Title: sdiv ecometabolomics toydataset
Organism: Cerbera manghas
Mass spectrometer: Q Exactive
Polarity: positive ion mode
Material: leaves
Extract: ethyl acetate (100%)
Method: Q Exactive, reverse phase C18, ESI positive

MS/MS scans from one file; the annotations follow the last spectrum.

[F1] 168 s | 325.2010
67.0552 29 C5H7+ | 69.0344 100 C4H5O+ | 81.0706 61 C6H9+ | 93.0705 33 C7H9+ | 95.0862 55 C7H11+ | 109.0653 70 C7H9O+ | 119.0860 33 C9H11+ | 137.0959 44 C9H13O+ | 289.1797 68 C18H25O3+ (loss of 2 H2O) | 307.1891 33
[F2] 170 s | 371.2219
81.0706 17 C6H9+ | 93.0706 21 C7H9+ | 125.0599 38 | 145.1012 17 | 153.0549 27 | 157.1018 16 C12H13+ | 159.1164 14 C12H15+ | 335.2002 33 C23H27O2+ (loss of 2 H2O) | 353.2113 48 C23H29O3+ (loss of H2O) | 371.2216 100 C23H31O4+ (precursor)
[F3] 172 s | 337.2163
81.0707 10 C6H9+ | 105.0704 13 C8H9+ | 131.0859 11 C10H11+ | 133.1015 8 | 145.1014 13 | 157.1014 8 C12H13+ | 159.1172 12 C12H15+ | 199.1484 8 C15H19+ | 319.2059 8 C23H27O+ (loss of H2O) | 337.2168 100 C23H29O2+ (precursor)

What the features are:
F1 (325.2010): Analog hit: FA 18:2;O3 | [M+H-H2O]+ | delta +13.9793 | +O -H2. (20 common, 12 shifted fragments) That gives C18H29O5+. Treat the relationship as a lead only.
F2 (371.2219): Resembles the [M+H-H2O]+ spectrum of Gitoxigenin (CC12CCC(O)CC1CCC1C2CCC2(C)C(C3=CC(=O)OC3)C(O)CC12O, m/z 373.2373); the precursor differs by -H2. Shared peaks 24, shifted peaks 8. Ion formula C23H31O4+. The scaffold is a hypothesis.
F3 (337.2163): Ion formula C23H29O2+; adduct and structure open.
